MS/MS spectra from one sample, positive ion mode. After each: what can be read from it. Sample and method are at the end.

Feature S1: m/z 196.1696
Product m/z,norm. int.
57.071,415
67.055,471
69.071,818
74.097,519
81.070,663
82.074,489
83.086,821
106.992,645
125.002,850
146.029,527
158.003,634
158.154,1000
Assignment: The ion is C12H22NO+. Estimated probability 0.98. Retention time: 17.1 min.
Peak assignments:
57.071 C4H9+
67.055 C5H7+
69.071 C5H9+
74.097 C4H12N+
81.070 C6H9+
83.086 C6H11+
158.154 C9H20NO+ loss of C3H2

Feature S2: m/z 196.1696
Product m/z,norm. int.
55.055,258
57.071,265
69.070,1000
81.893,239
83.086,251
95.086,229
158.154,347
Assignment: The ion is C12H22NO+. Estimated probability 0.98. Retention time: 16.9 min.
Peak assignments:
55.055 C4H7+
57.071 C4H9+
69.070 C5H9+
83.086 C6H11+
95.086 C7H11+
158.154 C9H20NO+ loss of C3H2

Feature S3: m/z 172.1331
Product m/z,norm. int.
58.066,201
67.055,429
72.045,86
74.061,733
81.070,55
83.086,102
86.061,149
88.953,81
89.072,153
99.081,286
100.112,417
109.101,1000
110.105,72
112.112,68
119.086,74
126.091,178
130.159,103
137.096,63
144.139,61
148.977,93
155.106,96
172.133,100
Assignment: The ion is C9H18NO2+. Estimated probability 1.00. Retention time: 16.9 min.
Peak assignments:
67.055 C5H7+
81.070 C6H9+ loss of C3H9NO2
83.086 C6H11+ loss of C3H7NO2
99.081 C6H11O+ loss of C3H7NO
109.101 C8H13+ loss of CH5NO2
119.086 C9H11+ loss of 2 H2O + NH3
137.096 C9H13O+ loss of H2O + NH3
155.106 C9H15O2+ loss of NH3
172.133 C9H18NO2+ (precursor)

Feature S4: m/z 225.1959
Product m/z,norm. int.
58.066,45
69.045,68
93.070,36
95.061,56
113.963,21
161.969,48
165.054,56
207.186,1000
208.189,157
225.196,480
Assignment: C13H25N2O+; most likely C13H24N2O as [M+H]+. No structure assigned. Estimated probability 0.96. Retention time: 17.1 min.
Ranked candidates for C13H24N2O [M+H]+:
1-(1H-imidazol-2-yl)decan-1-ol, CCCCCCCCCC(O)c1ncc[nH]1, p=0.36
1-(1H-imidazol-2-yl)decan-2-ol, CCCCCCCCC(O)Cc1ncc[nH]1, p=0.12
CCCCCCCCCC(O)c1cnc[nH]1 (in silico), p=0.04
other, p=0.48
Peak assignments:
58.066 C3H8N+
69.045 C3H5N2+
95.061 C5H7N2+
207.186 C13H23N2+ loss of H2O
225.196 C13H25N2O+ (precursor)

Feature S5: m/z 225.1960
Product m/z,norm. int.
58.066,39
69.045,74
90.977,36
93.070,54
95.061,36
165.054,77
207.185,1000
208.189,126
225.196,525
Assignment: C13H25N2O+; most likely C13H24N2O as [M+H]+. No structure assigned. Estimated probability 0.96. Retention time: 17.0 min.
Ranked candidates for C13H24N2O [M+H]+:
1-(1H-imidazol-2-yl)decan-1-ol, CCCCCCCCCC(O)c1ncc[nH]1, p=0.36
1-(1H-imidazol-2-yl)decan-2-ol, CCCCCCCCC(O)Cc1ncc[nH]1, p=0.12
CCCCCCCCCC(O)c1cnc[nH]1 (in silico), p=0.04
other, p=0.48
Peak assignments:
69.045 C3H5N2+
93.070 C7H9+
207.185 C13H23N2+ loss of H2O
225.196 C13H25N2O+ (precursor)

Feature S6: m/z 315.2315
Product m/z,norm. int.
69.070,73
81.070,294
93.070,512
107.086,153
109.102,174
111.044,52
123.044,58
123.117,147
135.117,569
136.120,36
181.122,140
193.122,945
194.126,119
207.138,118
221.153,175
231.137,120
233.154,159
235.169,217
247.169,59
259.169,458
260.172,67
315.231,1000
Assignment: C21H31O2+; most likely C21H30O2 as [M+H]+. No structure assigned. Estimated probability 0.95. Retention time: 16.9 min.
Ranked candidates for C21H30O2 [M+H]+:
delta9-Tetrahydrocannabinol, CCCCCc1cc(O)c2c(c1)OC(C)(C)C1CCC(C)=CC21, p=0.21
Cannabidiol, C=C(C)C1CCC(C)=CC1c1c(O)cc(CCCCC)cc1O, p=0.19
Isotetrahydrocannabinol, C=C(C)C1CCC2(C)CC1c1c(O)cc(CCCCC)cc1O2, p=0.04
C=C(C)C1CCC=C(C)C1c1c(O)cc(CCCCC)cc1O, p=0.04
CC=CC1CCC(C)=CC1c1c(O)cc(CCCCC)cc1O, p=0.04
other, p=0.48
Peak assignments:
69.070 C5H9+
81.070 C6H9+
93.070 C7H9+
107.086 C8H11+
109.102 C8H13+
111.044 C6H7O2+
123.044 C7H7O2+
123.117 C9H15+
135.117 C10H15+
181.122 C11H17O2+
193.122 C12H17O2+
207.138 C13H19O2+
221.153 C14H21O2+ loss of C7H10
231.137 C15H19O2+ loss of C6H12
233.154 C15H21O2+ loss of C6H10
235.169 C15H23O2+ loss of C6H8
247.169 C16H23O2+ loss of C5H8
259.169 C17H23O2+ loss of C4H8
315.231 C21H31O2+ (precursor)

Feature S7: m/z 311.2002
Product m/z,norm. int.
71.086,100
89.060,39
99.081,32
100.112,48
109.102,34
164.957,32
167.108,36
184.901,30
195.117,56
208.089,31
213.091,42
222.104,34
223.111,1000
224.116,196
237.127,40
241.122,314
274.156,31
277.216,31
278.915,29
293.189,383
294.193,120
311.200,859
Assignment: Cannabinol, CCCCCc1cc(O)c2c(c1)OC(C)(C)c1ccc(C)cc1-2 or a close isomer (C21H26O2, [M+H]+). Estimated probability 0.98. Retention time: 17.0 min.
Ranked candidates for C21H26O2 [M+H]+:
Cannabinol, CCCCCc1cc(O)c2c(c1)OC(C)(C)c1ccc(C)cc1-2, p=0.36
Cannabinodiol, C=C(C)c1ccc(C)cc1-c1c(O)cc(CCCCC)cc1O, p=0.05
6,6,10-trimethyl-3-pentylbenzo[c]chromen-1-ol, CCCCCc1cc(O)c2c(c1)OC(C)(C)c1cccc(C)c1-2, p=0.04
other, p=0.55
Peak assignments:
71.086 C5H11+
195.117 C15H15+
213.091 C14H13O2+ loss of C7H14
223.111 C16H15O+ loss of C5H12O
237.127 C17H17O+ loss of C4H10O
241.122 C16H17O2+ loss of C5H10
311.200 C21H27O2+ (precursor)

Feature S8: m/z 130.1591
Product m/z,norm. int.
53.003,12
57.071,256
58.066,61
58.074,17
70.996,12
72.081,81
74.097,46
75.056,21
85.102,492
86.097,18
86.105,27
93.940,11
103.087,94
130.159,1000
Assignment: The ion is C8H20N+. Class: Organonitrogen compounds. Estimated probability 0.97. Retention time: 16.9 min.
Peak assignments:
57.071 C4H9+ loss of C4H11N
58.066 C3H8N+ loss of C5H12
72.081 C4H10N+ loss of C4H10
74.097 C4H12N+ loss of C4H8
85.102 C6H13+ loss of C2H7N
130.159 C8H20N+ (precursor)

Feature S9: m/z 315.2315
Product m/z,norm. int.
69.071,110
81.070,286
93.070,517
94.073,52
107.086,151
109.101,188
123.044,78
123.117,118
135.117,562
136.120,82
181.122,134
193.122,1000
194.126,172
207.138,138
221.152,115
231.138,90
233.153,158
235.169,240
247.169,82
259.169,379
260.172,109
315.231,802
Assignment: C21H31O2+; most likely C21H30O2 as [M+H]+. No structure assigned. Estimated probability 0.95. Retention time: 17.1 min.
Ranked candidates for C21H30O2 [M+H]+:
delta9-Tetrahydrocannabinol, CCCCCc1cc(O)c2c(c1)OC(C)(C)C1CCC(C)=CC21, p=0.21
Cannabidiol, C=C(C)C1CCC(C)=CC1c1c(O)cc(CCCCC)cc1O, p=0.19
Isotetrahydrocannabinol, C=C(C)C1CCC2(C)CC1c1c(O)cc(CCCCC)cc1O2, p=0.04
C=C(C)C1CCC=C(C)C1c1c(O)cc(CCCCC)cc1O, p=0.04
CC=CC1CCC(C)=CC1c1c(O)cc(CCCCC)cc1O, p=0.04
other, p=0.48
Peak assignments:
69.071 C5H9+
81.070 C6H9+
93.070 C7H9+
107.086 C8H11+
109.101 C8H13+
123.044 C7H7O2+
123.117 C9H15+
135.117 C10H15+
181.122 C11H17O2+
193.122 C12H17O2+
207.138 C13H19O2+
231.138 C15H19O2+ loss of C6H12
233.153 C15H21O2+ loss of C6H10
235.169 C15H23O2+ loss of C6H8
247.169 C16H23O2+ loss of C5H8
259.169 C17H23O2+ loss of C4H8
315.231 C21H31O2+ (precursor)

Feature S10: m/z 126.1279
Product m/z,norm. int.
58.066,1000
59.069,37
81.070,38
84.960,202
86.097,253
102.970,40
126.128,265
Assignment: The ion is C8H16N+. Possibly formed in the source. Estimated probability 0.98. Retention time: 17.1 min.
Peak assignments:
58.066 C3H8N+ loss of C5H8
86.097 C5H12N+ loss of C3H4
126.128 C8H16N+ (precursor)

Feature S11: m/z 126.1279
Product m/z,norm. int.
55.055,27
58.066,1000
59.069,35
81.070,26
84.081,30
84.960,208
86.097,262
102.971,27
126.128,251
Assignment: The ion is C8H16N+. Possibly formed in the source. Estimated probability 0.98. Retention time: 16.9 min.
Peak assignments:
58.066 C3H8N+ loss of C5H8
86.097 C5H12N+ loss of C3H4
126.128 C8H16N+ (precursor)

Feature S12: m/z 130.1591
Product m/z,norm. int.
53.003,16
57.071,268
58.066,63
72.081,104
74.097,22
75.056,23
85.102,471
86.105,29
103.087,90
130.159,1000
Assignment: The ion is C8H20N+. Class: Organonitrogen compounds. Estimated probability 0.97. Retention time: 17.1 min.
Peak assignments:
57.071 C4H9+ loss of C4H11N
58.066 C3H8N+ loss of C5H12
72.081 C4H10N+ loss of C4H10
74.097 C4H12N+ loss of C4H8
85.102 C6H13+ loss of C2H7N
130.159 C8H20N+ (precursor)

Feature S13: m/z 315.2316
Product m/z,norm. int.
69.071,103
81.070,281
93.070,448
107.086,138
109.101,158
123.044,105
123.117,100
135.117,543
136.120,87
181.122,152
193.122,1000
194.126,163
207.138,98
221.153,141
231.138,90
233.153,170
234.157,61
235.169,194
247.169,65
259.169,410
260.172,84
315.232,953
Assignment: C21H31O2+; most likely C21H30O2 as [M+H]+. No structure assigned. Estimated probability 0.95. Retention time: 16.9 min.
Ranked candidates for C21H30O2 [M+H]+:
delta9-Tetrahydrocannabinol, CCCCCc1cc(O)c2c(c1)OC(C)(C)C1CCC(C)=CC21, p=0.21
Cannabidiol, C=C(C)C1CCC(C)=CC1c1c(O)cc(CCCCC)cc1O, p=0.19
Isotetrahydrocannabinol, C=C(C)C1CCC2(C)CC1c1c(O)cc(CCCCC)cc1O2, p=0.04
C=C(C)C1CCC=C(C)C1c1c(O)cc(CCCCC)cc1O, p=0.04
CC=CC1CCC(C)=CC1c1c(O)cc(CCCCC)cc1O, p=0.04
other, p=0.48
Peak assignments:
69.071 C5H9+
81.070 C6H9+
93.070 C7H9+
107.086 C8H11+
109.101 C8H13+
123.044 C7H7O2+
123.117 C9H15+
135.117 C10H15+
181.122 C11H17O2+
193.122 C12H17O2+
207.138 C13H19O2+
221.153 C14H21O2+ loss of C7H10
231.138 C15H19O2+ loss of C6H12
233.153 C15H21O2+ loss of C6H10
235.169 C15H23O2+ loss of C6H8
247.169 C16H23O2+ loss of C5H8
259.169 C17H23O2+ loss of C4H8
315.232 C21H31O2+ (precursor)

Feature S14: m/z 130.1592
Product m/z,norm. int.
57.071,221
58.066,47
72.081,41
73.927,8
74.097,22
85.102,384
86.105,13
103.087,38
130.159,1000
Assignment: The ion is C8H20N+. Class: Organonitrogen compounds. Estimated probability 0.97. Retention time: 17.0 min.
Peak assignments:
57.071 C4H9+ loss of C4H11N
58.066 C3H8N+ loss of C5H12
72.081 C4H10N+ loss of C4H10
74.097 C4H12N+ loss of C4H8
85.102 C6H13+ loss of C2H7N
130.159 C8H20N+ (precursor)

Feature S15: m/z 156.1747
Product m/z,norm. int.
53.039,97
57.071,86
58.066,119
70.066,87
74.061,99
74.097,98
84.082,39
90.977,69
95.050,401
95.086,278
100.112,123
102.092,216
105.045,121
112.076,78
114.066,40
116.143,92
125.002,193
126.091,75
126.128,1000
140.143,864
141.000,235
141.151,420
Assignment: The ion is C10H22N+. Estimated probability 0.98. Retention time: 17.1 min.
Peak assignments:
53.039 C4H5+
57.071 C4H9+ loss of C6H13N
58.066 C3H8N+ loss of C7H14
70.066 C4H8N+ loss of C6H14
74.097 C4H12N+ loss of C6H10
100.112 C6H14N+ loss of C4H8
116.143 C7H18N+ loss of C3H4
126.128 C8H16N+ loss of C2H6
140.143 C9H18N+ loss of CH4

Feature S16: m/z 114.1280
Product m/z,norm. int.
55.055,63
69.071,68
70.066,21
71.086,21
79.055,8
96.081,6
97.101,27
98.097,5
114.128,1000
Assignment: C7H16N+; most likely C7H15N as [M+H]+. No structure assigned. Estimated probability 0.99. Retention time: 17.0 min.
Ranked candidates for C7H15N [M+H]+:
Azocane, C1CCCNCCC1, p=0.10
2,6-Dimethylpiperidine, CC1CCCC(C)N1, p=0.04
hept-6-en-1-amine, C=CCCCCCN, p=0.03
N-ethenyl-3-methylbutan-1-amine, C=CNCCC(C)C, p=0.03
other, p=0.80
Peak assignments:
55.055 C4H7+ loss of C3H9N
69.071 C5H9+ loss of C2H7N
70.066 C4H8N+ loss of C3H8
71.086 C5H11+ loss of C2H5N
97.101 C7H13+ loss of NH3
98.097 C6H12N+ loss of CH4
114.128 C7H16N+ (precursor)

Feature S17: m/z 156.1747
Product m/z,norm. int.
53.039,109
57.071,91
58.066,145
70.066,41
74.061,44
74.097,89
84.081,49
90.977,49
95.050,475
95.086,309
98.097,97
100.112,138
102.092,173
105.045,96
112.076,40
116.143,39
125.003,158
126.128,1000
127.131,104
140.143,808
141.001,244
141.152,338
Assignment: The ion is C10H22N+. Estimated probability 0.98. Retention time: 17.0 min.
Peak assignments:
53.039 C4H5+
57.071 C4H9+ loss of C6H13N
58.066 C3H8N+ loss of C7H14
70.066 C4H8N+ loss of C6H14
74.097 C4H12N+ loss of C6H10
84.081 C5H10N+ loss of C5H12
98.097 C6H12N+ loss of C4H10
100.112 C6H14N+ loss of C4H8
126.128 C8H16N+ loss of C2H6
140.143 C9H18N+ loss of CH4

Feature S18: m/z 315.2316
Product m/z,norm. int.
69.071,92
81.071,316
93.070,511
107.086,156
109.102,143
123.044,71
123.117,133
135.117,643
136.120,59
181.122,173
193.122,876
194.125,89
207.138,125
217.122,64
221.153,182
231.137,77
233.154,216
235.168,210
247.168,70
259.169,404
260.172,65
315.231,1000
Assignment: C21H31O2+; most likely C21H30O2 as [M+H]+. No structure assigned. Estimated probability 0.95. Retention time: 17.1 min.
Ranked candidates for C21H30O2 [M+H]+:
delta9-Tetrahydrocannabinol, CCCCCc1cc(O)c2c(c1)OC(C)(C)C1CCC(C)=CC21, p=0.21
Cannabidiol, C=C(C)C1CCC(C)=CC1c1c(O)cc(CCCCC)cc1O, p=0.19
Isotetrahydrocannabinol, C=C(C)C1CCC2(C)CC1c1c(O)cc(CCCCC)cc1O2, p=0.04
C=C(C)C1CCC=C(C)C1c1c(O)cc(CCCCC)cc1O, p=0.04
CC=CC1CCC(C)=CC1c1c(O)cc(CCCCC)cc1O, p=0.04
other, p=0.48
Peak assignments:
69.071 C5H9+
81.071 C6H9+
93.070 C7H9+
107.086 C8H11+
109.102 C8H13+
123.044 C7H7O2+
123.117 C9H15+
135.117 C10H15+
181.122 C11H17O2+
193.122 C12H17O2+
207.138 C13H19O2+
217.122 C14H17O2+ loss of C7H14
221.153 C14H21O2+ loss of C7H10
231.137 C15H19O2+ loss of C6H12
233.154 C15H21O2+ loss of C6H10
235.168 C15H23O2+ loss of C6H8
259.169 C17H23O2+ loss of C4H8
315.231 C21H31O2+ (precursor)

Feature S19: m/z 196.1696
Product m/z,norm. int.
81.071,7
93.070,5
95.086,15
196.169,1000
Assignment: The ion is C12H22NO+. Estimated probability 0.99. Retention time: 17.1 min.
Peak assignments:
81.071 C6H9+
93.070 C7H9+
95.086 C7H11+
196.169 C12H22NO+ (precursor)

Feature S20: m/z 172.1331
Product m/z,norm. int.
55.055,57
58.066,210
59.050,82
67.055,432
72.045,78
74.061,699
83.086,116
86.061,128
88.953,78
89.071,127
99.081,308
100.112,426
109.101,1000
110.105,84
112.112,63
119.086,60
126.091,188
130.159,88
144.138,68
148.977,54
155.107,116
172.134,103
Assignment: The ion is C9H18NO2+. Estimated probability 1.00. Retention time: 17.1 min.
Peak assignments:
55.055 C4H7+
59.050 C3H7O+
67.055 C5H7+
83.086 C6H11+ loss of C3H7NO2
99.081 C6H11O+ loss of C3H7NO
109.101 C8H13+ loss of CH5NO2
119.086 C9H11+ loss of 2 H2O + NH3
155.107 C9H15O2+ loss of NH3
172.134 C9H18NO2+ (precursor)

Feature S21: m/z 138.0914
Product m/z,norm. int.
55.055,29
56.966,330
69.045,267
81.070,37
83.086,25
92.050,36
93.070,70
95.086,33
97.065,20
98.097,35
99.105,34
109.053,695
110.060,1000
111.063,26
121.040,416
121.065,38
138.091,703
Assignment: C8H12NO+; most likely C8H11NO as [M+H]+. No structure assigned. Estimated probability 0.95. Retention time: 16.9 min.
Ranked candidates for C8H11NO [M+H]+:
4-(ethylamino)phenol, CCNc1ccc(O)cc1, p=0.15
other, p=0.85
Peak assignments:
93.070 C7H9+ loss of CH3NO
109.053 C6H7NO+•
110.060 C6H8NO+ loss of C2H4
138.091 C8H12NO+ (precursor)

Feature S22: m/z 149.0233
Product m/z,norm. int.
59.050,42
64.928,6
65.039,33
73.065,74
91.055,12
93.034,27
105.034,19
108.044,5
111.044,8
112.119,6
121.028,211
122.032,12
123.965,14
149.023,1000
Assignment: The ion is C8H5O3+. Possibly formed in the source. Estimated probability 1.00. Retention time: 17.0 min.
Peak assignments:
65.039 C5H5+ loss of C3O3
93.034 C6H5O+ loss of C2O2
105.034 C7H5O+ loss of CO2
121.028 C7H5O2+ loss of CO
149.023 C8H5O3+ (precursor)

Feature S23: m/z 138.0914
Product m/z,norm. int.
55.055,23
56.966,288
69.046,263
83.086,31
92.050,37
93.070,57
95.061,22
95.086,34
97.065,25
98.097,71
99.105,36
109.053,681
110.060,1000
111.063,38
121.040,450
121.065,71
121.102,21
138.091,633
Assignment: C8H12NO+; most likely C8H11NO as [M+H]+. No structure assigned. Estimated probability 0.95. Retention time: 17.1 min.
Ranked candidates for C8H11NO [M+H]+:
4-(ethylamino)phenol, CCNc1ccc(O)cc1, p=0.15
other, p=0.85
Peak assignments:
93.070 C7H9+ loss of CH3NO
109.053 C6H7NO+•
110.060 C6H8NO+ loss of C2H4
121.065 C8H9O+ loss of NH3
138.091 C8H12NO+ (precursor)

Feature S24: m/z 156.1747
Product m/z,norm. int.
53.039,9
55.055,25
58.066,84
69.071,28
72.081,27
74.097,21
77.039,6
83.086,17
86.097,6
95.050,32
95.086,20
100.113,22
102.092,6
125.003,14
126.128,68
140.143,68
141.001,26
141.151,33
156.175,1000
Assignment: The ion is C10H22N+. Estimated probability 1.00. Retention time: 17.0 min.
Ranked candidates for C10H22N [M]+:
1,1,4,4-tetramethylazepan-1-ium, CC1(C)CCC[N+](C)(C)CC1, p=0.10
1,1,2,2,3,3-hexamethylpyrrolidin-1-ium, CC1(C)CC[N+](C)(C)C1(C)C, p=0.04
other, p=0.86
Peak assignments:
53.039 C4H5+
55.055 C4H7+
58.066 C3H8N+ loss of C7H14
69.071 C5H9+ loss of C5H13N
72.081 C4H10N+ loss of C6H12
74.097 C4H12N+ loss of C6H10
83.086 C6H11+ loss of C4H11N
86.097 C5H12N+ loss of C5H10
100.113 C6H14N+ loss of C4H8
126.128 C8H16N+ loss of C2H6
140.143 C9H18N+ loss of CH4
156.175 C10H22N+ (precursor)

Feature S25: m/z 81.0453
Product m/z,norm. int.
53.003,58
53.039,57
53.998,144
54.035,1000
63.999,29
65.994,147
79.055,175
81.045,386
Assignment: Unassigned. Retention time: 17.0 min.

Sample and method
Source given for the study: Water
Preparation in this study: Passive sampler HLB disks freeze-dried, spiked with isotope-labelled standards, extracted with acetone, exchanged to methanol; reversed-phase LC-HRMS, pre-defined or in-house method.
Material: drinking water passive sampler extract
Method: in-house method, reversed-phase LC-HRMS
Tags: Network
